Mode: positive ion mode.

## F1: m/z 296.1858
81.0699(2)
93.0698(2)
95.0856(8) = C7H11+
97.0648(10) = C6H9O+ (C10H17NO3 lost)
105.0701(2)
107.0854(3)
109.1012(2)
113.0961(18) = C7H13O+ (C9H13NO3 lost)
115.0384(2)
119.0855(3)
133.1012(3)
135.0802(3)
137.0960(2)
155.1066(100) = C9H15O2+ (C7H11NO2 lost)
161.0960(3)
177.0906(2)
179.1059(2)
201.1271(2)
215.1433(4) = C15H19O+ (CH7NO3 lost)
219.1021(2)
219.1379(3)
233.1535(4) = C15H21O2+ (CH5NO2 lost)
247.1329(4) = C15H19O3+ (CH7NO lost)
254.1439(2)
261.1485(6) = C16H21O3+ (H2O + NH3 lost)
264.1295(2)
279.1592(10) = C16H23O4+ (NH3 lost)
Annotation: Likely formula C16H22O4 ([M+NH4]+, ion C16H26NO4+). RT 8.2 min.

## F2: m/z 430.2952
79.0544(5) = C6H7+
81.0336(11) = C5H5O+
81.0575(5)
81.0700(8) = C6H9+
91.0542(7) = C7H7+
93.0699(13) = C7H9+
94.0652(6) = C6H8N+
95.0492(16) = C6H7O+
95.0855(9) = C7H11+
96.0807(88) = C6H10N+
97.0647(5) = C6H9O+
105.0699(6) = C8H9+
107.0855(12) = C8H11+
109.0648(17) = C7H9O+
109.1012(9) = C8H13+
112.0757(82) = C6H10NO+
119.0855(9) = C9H11+
121.0647(11) = C8H9O+
121.1011(10) = C9H13+
124.0757(9) = C7H10NO+
126.0913(8) = C7H12NO+
133.1011(7) = C10H13+
135.0803(6) = C9H11O+
145.1010(7) = C11H13+
147.1167(6) = C11H15+
159.1169(5) = C12H15+
412.2867(6)
430.2951(100) = C26H40NO4+ (precursor)
Annotation: Ion formula C26H40NO4+; adduct and structure open. RT 8.2 min.

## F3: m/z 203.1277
79.0544(3)
83.0856(100) = C6H11+ (C4H8O4 lost)
93.0699(6) = C7H9+ (C3H10O4 lost)
95.0855(4) = C7H11+ (C3H8O4 lost)
97.0648(3)
111.0804(75) = C7H11O+ (C3H8O3 lost)
121.0647(5) = C8H9O+ (C2H10O3 lost)
125.0960(4) = C8H13O+ (C2H6O3 lost)
129.0909(6) = C7H13O2+ (C3H6O2 lost)
139.0753(37) = C8H11O2+ (C2H8O2 lost)
143.1066(15) = C8H15O2+ (C2H4O2 lost)
157.0859(36) = C8H13O3+ (C2H6O lost)
171.1014(4)
189.1120(64) = C9H17O4+ (CH2 lost)
Annotation: Likely formula C10H18O4 ([M+H]+, ion C10H19O4+). RT 8.2 min.
Chance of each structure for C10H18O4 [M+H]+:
  8-ethoxy-8-oxooctanoic acid, CCOC(=O)CCCCCCC(=O)O 0.18
  Dimethyl suberate, COC(=O)CCCCCCC(=O)OC 0.13
  Sebacic acid, O=C(O)CCCCCCCCC(=O)O 0.09
  COC(=O)CCCCCCCC(=O)O 0.08
  something else 0.52

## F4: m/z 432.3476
81.0699(18) = C6H9+
93.0699(19) = C7H9+
95.0491(10) = C6H7O+
95.0854(27) = C7H11+
97.0649(9) = C6H9O+
99.0442(9) = C5H7O2+
105.0699(11) = C8H9+
107.0855(22) = C8H11+
109.0646(10) = C7H9O+
109.1012(18) = C8H13+
119.0854(14) = C9H11+
121.1010(18) = C9H13+
133.1010(15) = C10H13+
135.1167(15) = C10H15+
145.1010(9) = C11H13+
147.1166(19) = C11H15+
149.0963(9) = C10H13O+
149.1326(14) = C11H17+
151.0753(9) = C9H11O2+
159.1170(9) = C12H15+
161.1324(22) = C12H17+
175.1479(18) = C13H19+
255.2121(9)
257.2263(100) = C19H29+ (C8H17NO3 lost)
351.1464(9)
383.1738(10)
397.3097(10) = C27H41O2+ (H2O + NH3 lost)
432.3505(37) = C27H46NO3+ (precursor)
Annotation: Ion formula C27H46NO3+; adduct and structure open. RT 8.3 min.

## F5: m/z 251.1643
93.0699(22) = C7H9+ (C8H14O3 lost)
95.0491(32) = C6H7O+ (C9H16O2 lost)
95.0855(27) = C7H11+ (C8H12O3 lost)
107.0855(29) = C8H11+ (C7H12O3 lost)
109.1011(90) = C8H13+ (C7H10O3 lost)
121.1011(25) = C9H13+ (C6H10O3 lost)
131.0855(20) = C10H11+ (C5H12O3 lost)
135.0802(22) = C9H11O+ (C6H12O2 lost)
135.1166(29) = C10H15+ (C5H8O3 lost)
137.1324(23)
145.1010(32) = C11H13+ (C4H10O3 lost)
149.0960(19) = C10H13O+ (C5H10O2 lost)
151.1118(21)
163.0753(20)
163.1117(24) = C11H15O+ (C4H8O2 lost)
173.0961(21) = C12H13O+ (C3H10O2 lost)
173.1324(39) = C13H17+ (C2H6O3 lost)
175.1116(23) = C12H15O+ (C3H8O2 lost)
177.0909(37) = C11H13O2+ (C4H10O lost)
187.1479(21) = C14H19+ (CH2O2 + H2O lost)
191.1065(71) = C12H15O2+ (C3H8O lost)
191.1427(35) = C13H19O+ (C2H4O2 lost)
193.1222(81) = C12H17O2+ (C3H6O lost)
205.1222(31) = C13H17O2+ (C2H6O lost)
215.1430(26) = C15H19O+ (2 H2O lost)
233.1180(41)
233.1535(99) = C15H21O2+ (H2O lost)
251.1641(100) = C15H23O3+ (precursor)
Annotation: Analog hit: artemisinin | CC1CCC2C(C)C(=O)OC3OC4(C)CCC1C32OO4 | [M+H-H2O]+ | delta -13.9793 | +H2 -O. Ion formula C15H23O3+. The scaffold is a hypothesis. RT 8.3 min.

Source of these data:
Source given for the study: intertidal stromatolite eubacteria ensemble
Acquired on: Q Exactive
Study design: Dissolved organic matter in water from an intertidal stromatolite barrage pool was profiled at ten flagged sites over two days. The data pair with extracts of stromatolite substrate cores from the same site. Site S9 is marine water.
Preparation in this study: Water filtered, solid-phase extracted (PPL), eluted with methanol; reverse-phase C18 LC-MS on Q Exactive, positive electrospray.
Site: S9
Method: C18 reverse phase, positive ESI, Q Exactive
Material: pool water (dissolved organic matter)
Setting: marine water
Dataset: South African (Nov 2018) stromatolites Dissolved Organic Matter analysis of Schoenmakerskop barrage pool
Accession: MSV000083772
